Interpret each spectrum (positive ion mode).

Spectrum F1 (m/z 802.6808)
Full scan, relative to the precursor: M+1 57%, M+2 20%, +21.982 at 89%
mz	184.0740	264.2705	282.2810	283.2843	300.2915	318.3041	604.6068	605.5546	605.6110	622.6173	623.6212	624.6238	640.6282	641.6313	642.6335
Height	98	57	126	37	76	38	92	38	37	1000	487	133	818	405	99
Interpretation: Ion C46H92NO9+, likely [M+H]+ of C46H91NO9; structure open. Likely class: Fatty Acyls. Retention 761 s.
Peak formulas, by exact mass: 264.2705 C18H34N+; 282.2810 C18H36NO+; 300.2915 C18H38NO2+; 604.6068 C40H78NO2+; 622.6173 C40H80NO3+; 640.6282 C40H82NO4+

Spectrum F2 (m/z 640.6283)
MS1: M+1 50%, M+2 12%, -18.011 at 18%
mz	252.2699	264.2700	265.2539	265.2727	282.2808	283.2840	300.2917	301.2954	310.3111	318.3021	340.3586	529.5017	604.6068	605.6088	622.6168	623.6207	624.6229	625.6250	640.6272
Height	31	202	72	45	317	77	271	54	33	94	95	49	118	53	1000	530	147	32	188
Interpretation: The ion is C40H82NO4+. Likely class: Sphingolipids. Retention 761 s.
Peak formulas, by exact mass: 264.2700 C18H34N+; 265.2539 C18H33O+; 282.2808 C18H36NO+; 300.2917 C18H38NO2+; 318.3021 C18H40NO3+; 340.3586 C22H46NO+; 604.6068 C40H78NO2+; 622.6168 C40H80NO3+; 640.6272 C40H82NO4+ (precursor)

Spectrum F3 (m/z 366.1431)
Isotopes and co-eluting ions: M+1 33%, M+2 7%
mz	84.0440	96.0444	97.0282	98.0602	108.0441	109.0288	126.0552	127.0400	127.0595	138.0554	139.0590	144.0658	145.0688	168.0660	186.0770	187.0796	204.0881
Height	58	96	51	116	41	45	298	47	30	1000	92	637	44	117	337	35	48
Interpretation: The ion is C14H24NO10+. Likely class: Organooxygen compounds. Retention 762 s.
Peak formulas, by exact mass: 84.0440 C4H6NO+; 96.0444 C5H6NO+; 97.0282 C5H5O2+; 98.0602 C5H8NO+; 108.0441 C6H6NO+; 109.0288 C6H5O2+; 126.0552 C6H8NO2+; 127.0400 C6H7O3+; 138.0554 C7H8NO2+; 144.0658 C6H10NO3+; 168.0660 C8H10NO3+; 186.0770 C8H12NO4+; 204.0881 C8H14NO5+

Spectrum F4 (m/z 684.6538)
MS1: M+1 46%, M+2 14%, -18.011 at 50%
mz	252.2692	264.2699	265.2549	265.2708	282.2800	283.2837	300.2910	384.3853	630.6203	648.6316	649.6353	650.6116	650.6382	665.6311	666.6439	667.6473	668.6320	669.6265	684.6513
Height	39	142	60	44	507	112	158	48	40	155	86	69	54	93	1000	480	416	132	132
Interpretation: The ion is C42H86NO5+. Retention 762 s.
Peak formulas, by exact mass: 264.2699 C18H34N+; 265.2549 C18H33O+; 282.2800 C18H36NO+; 300.2910 C18H38NO2+; 384.3853 C24H50NO2+; 648.6316 C42H82NO3+; 650.6116 C41H80NO4+; 666.6439 C42H84NO4+; 684.6513 C42H86NO5+ (precursor)

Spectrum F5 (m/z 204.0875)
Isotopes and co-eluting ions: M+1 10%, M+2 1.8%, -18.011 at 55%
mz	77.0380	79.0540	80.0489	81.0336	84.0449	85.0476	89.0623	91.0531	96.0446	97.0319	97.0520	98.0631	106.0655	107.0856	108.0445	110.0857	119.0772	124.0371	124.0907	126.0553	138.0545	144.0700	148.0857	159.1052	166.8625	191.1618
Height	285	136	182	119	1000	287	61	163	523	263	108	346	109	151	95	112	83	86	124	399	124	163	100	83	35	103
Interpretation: The ion is C8H14NO5+. Retention 763 s.
Peak formulas, by exact mass: 77.0380 C6H5+; 79.0540 C6H7+; 80.0489 C5H6N+; 81.0336 C5H5O+; 84.0449 C4H6NO+; 96.0446 C5H6NO+; 106.0655 C7H8N+; 108.0445 C6H6NO+; 126.0553 C6H8NO2+; 138.0545 C7H8NO2+

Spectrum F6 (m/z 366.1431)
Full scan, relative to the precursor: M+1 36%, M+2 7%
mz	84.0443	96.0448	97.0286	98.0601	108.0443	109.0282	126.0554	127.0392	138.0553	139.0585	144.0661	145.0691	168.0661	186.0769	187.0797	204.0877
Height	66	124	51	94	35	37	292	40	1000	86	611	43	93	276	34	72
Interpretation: The ion is C14H24NO10+. Retention 764 s.
Peak formulas, by exact mass: 84.0443 C4H6NO+; 96.0448 C5H6NO+; 97.0286 C5H5O2+; 98.0601 C5H8NO+; 126.0554 C6H8NO2+; 138.0553 C7H8NO2+; 144.0661 C6H10NO3+; 168.0661 C8H10NO3+; 186.0769 C8H12NO4+; 204.0877 C8H14NO5+

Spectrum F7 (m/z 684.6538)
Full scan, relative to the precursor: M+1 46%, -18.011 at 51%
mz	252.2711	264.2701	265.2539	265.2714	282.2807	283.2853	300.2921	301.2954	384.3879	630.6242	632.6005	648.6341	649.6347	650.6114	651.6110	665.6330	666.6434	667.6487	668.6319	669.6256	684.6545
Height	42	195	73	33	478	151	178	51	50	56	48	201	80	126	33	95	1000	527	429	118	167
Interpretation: The ion is C42H86NO5+. Likely class: Sphingolipids. Retention 764 s.
Peak formulas, by exact mass: 252.2711 C17H34N+; 264.2701 C18H34N+; 265.2539 C18H33O+; 282.2807 C18H36NO+; 300.2921 C18H38NO2+; 630.6242 C42H80NO2+; 632.6005 C41H78NO3+; 648.6341 C42H82NO3+; 650.6114 C41H80NO4+; 666.6434 C42H84NO4+; 684.6545 C42H86NO5+ (precursor)

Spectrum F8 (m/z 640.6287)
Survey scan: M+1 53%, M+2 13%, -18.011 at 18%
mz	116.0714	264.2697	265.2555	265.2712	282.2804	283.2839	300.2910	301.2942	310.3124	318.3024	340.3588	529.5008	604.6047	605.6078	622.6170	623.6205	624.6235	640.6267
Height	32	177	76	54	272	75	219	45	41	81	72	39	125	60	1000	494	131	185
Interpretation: The ion is C40H82NO4+. Retention 765 s.
Peak formulas, by exact mass: 264.2697 C18H34N+; 282.2804 C18H36NO+; 300.2910 C18H38NO2+; 310.3124 C20H40NO+; 318.3024 C18H40NO3+; 340.3588 C22H46NO+; 604.6047 C40H78NO2+; 622.6170 C40H80NO3+; 640.6267 C40H82NO4+ (precursor)

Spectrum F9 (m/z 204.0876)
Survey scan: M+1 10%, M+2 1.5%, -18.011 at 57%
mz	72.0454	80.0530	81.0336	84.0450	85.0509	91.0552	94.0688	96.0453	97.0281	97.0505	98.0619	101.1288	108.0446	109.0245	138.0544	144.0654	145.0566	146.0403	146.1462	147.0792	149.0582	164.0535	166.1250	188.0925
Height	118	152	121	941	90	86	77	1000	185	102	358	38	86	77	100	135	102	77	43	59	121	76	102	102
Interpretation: The ion is C8H14NO5+. Retention 766 s.
Peak formulas, by exact mass: 72.0454 C3H6NO+; 81.0336 C5H5O+; 84.0450 C4H6NO+; 91.0552 C7H7+; 96.0453 C5H6NO+; 97.0281 C5H5O2+; 108.0446 C6H6NO+; 138.0544 C7H8NO2+; 144.0654 C6H10NO3+

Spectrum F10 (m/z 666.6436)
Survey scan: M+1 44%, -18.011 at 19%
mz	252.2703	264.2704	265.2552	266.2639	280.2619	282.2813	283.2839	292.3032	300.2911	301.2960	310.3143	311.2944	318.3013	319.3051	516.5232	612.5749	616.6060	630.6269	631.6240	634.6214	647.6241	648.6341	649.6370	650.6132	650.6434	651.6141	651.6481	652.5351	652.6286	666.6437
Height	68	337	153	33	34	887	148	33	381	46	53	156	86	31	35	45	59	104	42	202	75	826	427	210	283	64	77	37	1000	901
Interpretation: The ion is C42H84NO4+. Retention 766 s.
Peak formulas, by exact mass: 252.2703 C17H34N+; 264.2704 C18H34N+; 265.2552 C18H33O+; 282.2813 C18H36NO+; 300.2911 C18H38NO2+; 311.2944 C20H39O2+; 318.3013 C18H40NO3+; 616.6060 C41H78NO2+; 648.6341 C42H82NO3+; 650.6132 C41H80NO4+; 652.6286 C41H82NO4+; 666.6437 C42H84NO4+ (precursor)

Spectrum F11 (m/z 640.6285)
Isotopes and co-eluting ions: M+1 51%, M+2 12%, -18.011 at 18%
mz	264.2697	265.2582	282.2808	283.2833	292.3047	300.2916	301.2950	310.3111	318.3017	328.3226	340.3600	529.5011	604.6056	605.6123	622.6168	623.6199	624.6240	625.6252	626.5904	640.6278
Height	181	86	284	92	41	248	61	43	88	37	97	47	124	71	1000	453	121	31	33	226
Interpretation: The ion is C40H82NO4+. Likely class: Sphingolipids. Retention 766 s.
Peak formulas, by exact mass: 264.2697 C18H34N+; 282.2808 C18H36NO+; 300.2916 C18H38NO2+; 310.3111 C20H40NO+; 318.3017 C18H40NO3+; 340.3600 C22H46NO+; 604.6056 C40H78NO2+; 622.6168 C40H80NO3+; 640.6278 C40H82NO4+ (precursor)

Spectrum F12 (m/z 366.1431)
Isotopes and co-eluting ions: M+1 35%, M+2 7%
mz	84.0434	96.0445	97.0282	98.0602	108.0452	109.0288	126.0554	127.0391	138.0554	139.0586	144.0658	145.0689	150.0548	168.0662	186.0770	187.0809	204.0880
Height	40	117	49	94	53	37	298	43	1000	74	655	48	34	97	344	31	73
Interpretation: Glycan Lacto-N-biose, C14H25NO11, [M+H-H2O]+, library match (level 2). SMILES CC(=O)NC1C(O)OC(CO)C(O)C1OC1OC(CO)C(O)C(O)C1O Isomers are not excluded. Retention 767 s.
Peak formulas, by exact mass: 96.0445 C5H6NO+; 97.0282 C5H5O2+; 98.0602 C5H8NO+; 109.0288 C6H5O2+; 126.0554 C6H8NO2+; 127.0391 C6H7O3+; 138.0554 C7H8NO2+; 144.0658 C6H10NO3+; 168.0662 C8H10NO3+; 186.0770 C8H12NO4+; 204.0880 C8H14NO5+

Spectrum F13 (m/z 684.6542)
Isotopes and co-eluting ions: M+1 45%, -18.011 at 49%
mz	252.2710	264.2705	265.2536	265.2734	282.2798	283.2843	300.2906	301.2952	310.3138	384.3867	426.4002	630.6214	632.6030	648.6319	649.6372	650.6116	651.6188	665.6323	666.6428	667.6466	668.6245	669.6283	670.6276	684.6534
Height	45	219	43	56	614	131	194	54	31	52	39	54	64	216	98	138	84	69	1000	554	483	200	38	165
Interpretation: The ion is C42H86NO5+. Likely class: Sphingolipids. Retention 767 s.
Peak formulas, by exact mass: 252.2710 C17H34N+; 264.2705 C18H34N+; 265.2536 C18H33O+; 282.2798 C18H36NO+; 300.2906 C18H38NO2+; 384.3867 C24H50NO2+; 630.6214 C42H80NO2+; 632.6030 C41H78NO3+; 648.6319 C42H82NO3+; 650.6116 C41H80NO4+; 666.6428 C42H84NO4+; 668.6245 C41H82NO5+; 684.6534 C42H86NO5+ (precursor)

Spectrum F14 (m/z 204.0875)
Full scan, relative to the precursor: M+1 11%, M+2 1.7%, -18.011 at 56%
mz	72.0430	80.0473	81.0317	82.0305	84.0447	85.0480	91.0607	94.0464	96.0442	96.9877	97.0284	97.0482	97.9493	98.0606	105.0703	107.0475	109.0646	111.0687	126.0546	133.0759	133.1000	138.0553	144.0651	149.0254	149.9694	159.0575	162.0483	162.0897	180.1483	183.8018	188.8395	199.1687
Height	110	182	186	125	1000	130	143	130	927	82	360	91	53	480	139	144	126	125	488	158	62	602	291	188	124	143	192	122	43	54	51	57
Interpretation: The ion is C8H14NO5+. Retention 768 s.
Peak formulas, by exact mass: 84.0447 C4H6NO+; 96.0442 C5H6NO+; 97.0284 C5H5O2+; 98.0606 C5H8NO+; 109.0646 C7H9O+; 126.0546 C6H8NO2+; 138.0553 C7H8NO2+; 144.0651 C6H10NO3+
Chance of each structure for C8H15NO6 [M+H-H2O]+: N-acetylglucosamine, CC(=O)NC1C(O)OC(CO)C(O)C1O, p=16%; N-Acetyl-D-Mannosamine, CC(=O)NC(C=O)C(O)C(O)C(O)CO, p=8%; not listed, p=76%

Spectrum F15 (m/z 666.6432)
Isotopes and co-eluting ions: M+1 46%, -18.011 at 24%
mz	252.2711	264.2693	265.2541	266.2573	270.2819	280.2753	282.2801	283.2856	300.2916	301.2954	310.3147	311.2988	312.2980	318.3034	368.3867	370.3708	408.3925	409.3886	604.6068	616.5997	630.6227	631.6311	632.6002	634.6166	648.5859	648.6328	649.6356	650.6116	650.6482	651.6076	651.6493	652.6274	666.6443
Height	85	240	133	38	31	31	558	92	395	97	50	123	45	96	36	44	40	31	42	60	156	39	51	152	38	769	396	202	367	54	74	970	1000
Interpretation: The ion is C42H84NO4+. Co-elutes with F13, which gives this ion as a fragment: possibly formed in the source. Retention 768 s.
Peak formulas, by exact mass: 252.2711 C17H34N+; 264.2693 C18H34N+; 265.2541 C18H33O+; 282.2801 C18H36NO+; 300.2916 C18H38NO2+; 318.3034 C18H40NO3+; 370.3708 C23H48NO2+; 604.6068 C40H78NO2+; 630.6227 C42H80NO2+; 632.6002 C41H78NO3+; 634.6166 C41H80NO3+; 648.6328 C42H82NO3+; 650.6116 C41H80NO4+; 652.6274 C41H82NO4+; 666.6443 C42H84NO4+ (precursor)

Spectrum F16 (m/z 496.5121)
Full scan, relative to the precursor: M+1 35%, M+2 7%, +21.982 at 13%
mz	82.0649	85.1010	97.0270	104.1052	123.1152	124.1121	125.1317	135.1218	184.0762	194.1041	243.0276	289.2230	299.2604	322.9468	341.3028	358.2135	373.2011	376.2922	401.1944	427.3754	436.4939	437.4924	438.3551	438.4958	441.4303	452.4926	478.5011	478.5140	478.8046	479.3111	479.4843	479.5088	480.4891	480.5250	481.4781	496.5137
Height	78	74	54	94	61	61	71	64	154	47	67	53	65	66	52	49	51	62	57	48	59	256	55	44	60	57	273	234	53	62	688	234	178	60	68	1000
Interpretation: The ion is C32H66NO2+. Retention 768 s.
Peak formulas, by exact mass: 82.0649 C5H8N+; 85.1010 C6H13+; 124.1121 C8H14N+; 478.5011 C32H64NO+; 479.4843 C32H63O2+; 496.5137 C32H66NO2+ (precursor)

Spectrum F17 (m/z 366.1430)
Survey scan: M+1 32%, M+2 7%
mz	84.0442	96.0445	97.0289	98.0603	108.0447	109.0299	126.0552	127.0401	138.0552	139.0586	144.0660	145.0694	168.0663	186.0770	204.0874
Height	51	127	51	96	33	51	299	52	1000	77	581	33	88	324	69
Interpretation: C14H25NO11, seen as [M+H-H2O]+. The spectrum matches Glycan Lacto-N-biose, CC(=O)NC1C(O)OC(CO)C(O)C1OC1OC(CO)C(O)C(O)C1O (MSI level 2). A positional isomer or stereoisomer could give the same spectrum. Compound class: Organic oxygen compounds / Organooxygen compounds. Retention 769 s.
Peak formulas, by exact mass: 84.0442 C4H6NO+; 96.0445 C5H6NO+; 97.0289 C5H5O2+; 98.0603 C5H8NO+; 126.0552 C6H8NO2+; 127.0401 C6H7O3+; 138.0552 C7H8NO2+; 144.0660 C6H10NO3+; 168.0663 C8H10NO3+; 186.0770 C8H12NO4+; 204.0874 C8H14NO5+

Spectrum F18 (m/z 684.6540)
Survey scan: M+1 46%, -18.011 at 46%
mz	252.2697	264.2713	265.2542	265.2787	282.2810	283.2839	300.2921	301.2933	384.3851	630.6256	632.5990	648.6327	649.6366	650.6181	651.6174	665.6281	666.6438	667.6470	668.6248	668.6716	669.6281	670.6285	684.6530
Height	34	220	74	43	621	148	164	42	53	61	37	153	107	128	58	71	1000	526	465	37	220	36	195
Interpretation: The ion is C42H86NO5+. Likely class: Sphingolipids. Retention 769 s.
Peak formulas, by exact mass: 264.2713 C18H34N+; 265.2542 C18H33O+; 282.2810 C18H36NO+; 300.2921 C18H38NO2+; 384.3851 C24H50NO2+; 648.6327 C42H82NO3+; 666.6438 C42H84NO4+; 668.6248 C41H82NO5+; 684.6530 C42H86NO5+ (precursor)
